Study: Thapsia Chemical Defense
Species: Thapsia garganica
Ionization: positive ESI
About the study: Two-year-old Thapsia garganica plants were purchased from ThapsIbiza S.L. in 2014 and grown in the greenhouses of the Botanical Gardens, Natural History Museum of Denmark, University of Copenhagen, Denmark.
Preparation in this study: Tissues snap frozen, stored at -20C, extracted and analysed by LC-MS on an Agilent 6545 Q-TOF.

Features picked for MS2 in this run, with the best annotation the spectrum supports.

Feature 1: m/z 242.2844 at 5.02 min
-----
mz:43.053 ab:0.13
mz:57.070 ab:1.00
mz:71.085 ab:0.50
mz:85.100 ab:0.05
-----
Ion formula C16H36N+; adduct and structure open. Class: Organonitrogen compounds. Estimated probability 1.00.
Peaks: 43.053 C3H7+ | 57.070 C4H9+ | 71.085 C5H11+ | 85.100 C6H13+

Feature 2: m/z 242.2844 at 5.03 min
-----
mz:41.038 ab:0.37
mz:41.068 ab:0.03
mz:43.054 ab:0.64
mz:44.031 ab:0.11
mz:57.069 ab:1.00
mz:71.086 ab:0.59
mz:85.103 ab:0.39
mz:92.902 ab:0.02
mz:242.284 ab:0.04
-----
Ion formula C16H36N+; adduct and structure open. Class: Organonitrogen compounds. Estimated probability 1.00.
Peaks: 41.038 C3H5+ | 43.054 C3H7+ | 57.069 C4H9+ | 71.086 C5H11+ | 242.284 C16H36N+ precursor

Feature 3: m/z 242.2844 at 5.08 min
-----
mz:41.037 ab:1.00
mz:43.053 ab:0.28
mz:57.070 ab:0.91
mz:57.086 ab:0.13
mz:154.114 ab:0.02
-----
Ion formula C16H36N+; adduct and structure open. Class: Organonitrogen compounds. Estimated probability 1.00.
Peaks: 41.037 C3H5+ | 43.053 C3H7+ | 57.070 C4H9+

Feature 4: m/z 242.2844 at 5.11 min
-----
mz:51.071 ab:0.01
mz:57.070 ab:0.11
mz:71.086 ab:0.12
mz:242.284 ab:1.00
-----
Ion formula C16H36N+; adduct and structure open. Class: Organonitrogen compounds. Estimated probability 1.00.
Peaks: 57.070 C4H9+ | 71.086 C5H11+ | 242.284 C16H36N+ precursor

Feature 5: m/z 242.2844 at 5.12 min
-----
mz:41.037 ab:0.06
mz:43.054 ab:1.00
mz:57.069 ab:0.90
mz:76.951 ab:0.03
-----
Ion formula C16H36N+; adduct and structure open. Class: Organonitrogen compounds. Estimated probability 1.00.
Peaks: 43.054 C3H7+ | 57.069 C4H9+

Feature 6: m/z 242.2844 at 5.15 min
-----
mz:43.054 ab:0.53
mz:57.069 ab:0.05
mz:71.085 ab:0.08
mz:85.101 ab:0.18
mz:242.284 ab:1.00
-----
Ion formula C16H36N+; adduct and structure open. Class: Organonitrogen compounds. Estimated probability 1.00.
Peaks: 43.054 C3H7+ | 57.069 C4H9+ | 71.085 C5H11+ | 85.101 C6H13+ | 242.284 C16H36N+ precursor

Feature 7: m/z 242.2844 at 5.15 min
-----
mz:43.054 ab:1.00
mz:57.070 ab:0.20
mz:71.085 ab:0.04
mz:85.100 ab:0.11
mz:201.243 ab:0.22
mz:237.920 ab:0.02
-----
Ion formula C16H36N+; adduct and structure open. Class: Organonitrogen compounds. Estimated probability 1.00.
Peaks: 43.054 C3H7+ | 57.070 C4H9+ | 71.085 C5H11+ | 85.100 C6H13+

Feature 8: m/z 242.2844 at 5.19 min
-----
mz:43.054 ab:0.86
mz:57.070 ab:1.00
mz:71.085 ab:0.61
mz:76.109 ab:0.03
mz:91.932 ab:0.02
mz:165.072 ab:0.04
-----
Ion formula C16H36N+; adduct and structure open. Class: Organonitrogen compounds. Estimated probability 1.00.
Peaks: 43.054 C3H7+ | 57.070 C4H9+ | 71.085 C5H11+

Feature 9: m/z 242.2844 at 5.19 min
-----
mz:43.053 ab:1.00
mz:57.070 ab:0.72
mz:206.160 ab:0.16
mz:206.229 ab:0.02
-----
Ion formula C16H36N+; adduct and structure open. Class: Organonitrogen compounds. Estimated probability 1.00.
Peaks: 43.053 C3H7+ | 57.070 C4H9+

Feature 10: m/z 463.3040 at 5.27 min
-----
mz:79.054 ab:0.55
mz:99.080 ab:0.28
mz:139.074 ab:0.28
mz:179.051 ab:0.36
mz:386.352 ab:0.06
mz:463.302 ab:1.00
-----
Unassigned.

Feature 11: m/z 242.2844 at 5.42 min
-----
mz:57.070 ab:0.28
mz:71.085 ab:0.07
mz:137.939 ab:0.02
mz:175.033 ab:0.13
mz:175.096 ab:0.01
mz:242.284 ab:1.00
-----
Ion formula C16H36N+; adduct and structure open. Class: Organonitrogen compounds. Estimated probability 1.00.
Peaks: 57.070 C4H9+ | 71.085 C5H11+ | 242.284 C16H36N+ precursor

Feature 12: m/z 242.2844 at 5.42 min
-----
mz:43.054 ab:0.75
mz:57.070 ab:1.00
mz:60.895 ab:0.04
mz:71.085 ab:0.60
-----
Ion formula C16H36N+; adduct and structure open. Class: Organonitrogen compounds. Estimated probability 1.00.
Peaks: 43.054 C3H7+ | 57.070 C4H9+ | 71.085 C5H11+

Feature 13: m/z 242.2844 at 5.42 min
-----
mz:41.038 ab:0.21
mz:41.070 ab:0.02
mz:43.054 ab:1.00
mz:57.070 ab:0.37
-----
Ion formula C16H36N+; adduct and structure open. Class: Organonitrogen compounds. Estimated probability 1.00.
Peaks: 41.038 C3H5+ | 43.054 C3H7+ | 57.070 C4H9+

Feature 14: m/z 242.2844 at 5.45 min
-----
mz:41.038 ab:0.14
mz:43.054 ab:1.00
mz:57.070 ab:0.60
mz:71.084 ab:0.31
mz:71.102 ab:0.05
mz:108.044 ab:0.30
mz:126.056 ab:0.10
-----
Ion formula C16H36N+; adduct and structure open. Class: Organonitrogen compounds. Estimated probability 1.00.
Peaks: 41.038 C3H5+ | 43.054 C3H7+ | 57.070 C4H9+ | 71.084 C5H11+

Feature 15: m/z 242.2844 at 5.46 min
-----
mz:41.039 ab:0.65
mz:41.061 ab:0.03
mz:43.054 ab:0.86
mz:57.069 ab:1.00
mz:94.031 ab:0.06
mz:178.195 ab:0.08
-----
Ion formula C16H36N+; adduct and structure open. Class: Organonitrogen compounds. Estimated probability 1.00.
Peaks: 41.039 C3H5+ | 43.054 C3H7+ | 57.069 C4H9+

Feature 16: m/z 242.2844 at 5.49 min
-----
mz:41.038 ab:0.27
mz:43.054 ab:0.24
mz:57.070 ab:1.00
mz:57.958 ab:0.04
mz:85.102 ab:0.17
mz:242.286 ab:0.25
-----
Ion formula C16H36N+; adduct and structure open. Class: Organonitrogen compounds. Estimated probability 1.00.
Peaks: 41.038 C3H5+ | 43.054 C3H7+ | 57.070 C4H9+ | 242.286 C16H36N+ precursor

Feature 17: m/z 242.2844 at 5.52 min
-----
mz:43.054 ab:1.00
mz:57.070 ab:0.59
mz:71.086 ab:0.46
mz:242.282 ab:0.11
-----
Ion formula C16H36N+; adduct and structure open. Class: Organonitrogen compounds. Estimated probability 1.00.
Peaks: 43.054 C3H7+ | 57.070 C4H9+ | 71.086 C5H11+ | 242.282 C16H36N+ precursor

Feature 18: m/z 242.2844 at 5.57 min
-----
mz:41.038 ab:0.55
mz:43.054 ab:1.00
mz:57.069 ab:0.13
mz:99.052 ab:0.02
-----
Ion formula C16H36N+; adduct and structure open. Class: Organonitrogen compounds. Estimated probability 1.00.
Peaks: 41.038 C3H5+ | 43.054 C3H7+ | 57.069 C4H9+

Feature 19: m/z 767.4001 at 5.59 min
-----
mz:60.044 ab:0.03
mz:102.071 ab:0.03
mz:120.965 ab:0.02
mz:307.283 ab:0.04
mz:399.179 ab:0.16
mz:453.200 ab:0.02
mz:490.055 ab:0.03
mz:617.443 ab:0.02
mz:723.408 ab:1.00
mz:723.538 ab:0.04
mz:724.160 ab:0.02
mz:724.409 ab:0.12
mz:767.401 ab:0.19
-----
Unknown.

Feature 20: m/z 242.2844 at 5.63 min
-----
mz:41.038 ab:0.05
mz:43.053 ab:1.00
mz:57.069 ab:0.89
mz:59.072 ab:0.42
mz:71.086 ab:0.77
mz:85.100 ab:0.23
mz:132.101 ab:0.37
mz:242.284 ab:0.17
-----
Ion formula C16H36N+; adduct and structure open. Class: Organonitrogen compounds. Estimated probability 1.00.
Peaks: 41.038 C3H5+ | 43.053 C3H7+ | 57.069 C4H9+ | 71.086 C5H11+ | 85.100 C6H13+ | 242.284 C16H36N+ precursor

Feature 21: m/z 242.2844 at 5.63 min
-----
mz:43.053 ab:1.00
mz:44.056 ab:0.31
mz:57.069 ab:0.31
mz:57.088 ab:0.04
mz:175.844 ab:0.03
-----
Ion formula C16H36N+; adduct and structure open. Class: Organonitrogen compounds. Estimated probability 1.00.
Peaks: 43.053 C3H7+ | 57.069 C4H9+

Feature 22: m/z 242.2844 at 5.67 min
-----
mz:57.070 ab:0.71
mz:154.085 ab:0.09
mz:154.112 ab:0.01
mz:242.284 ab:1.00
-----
Ion formula C16H36N+; adduct and structure open. Class: Organonitrogen compounds. Estimated probability 1.00.
Peaks: 57.070 C4H9+ | 242.284 C16H36N+ precursor
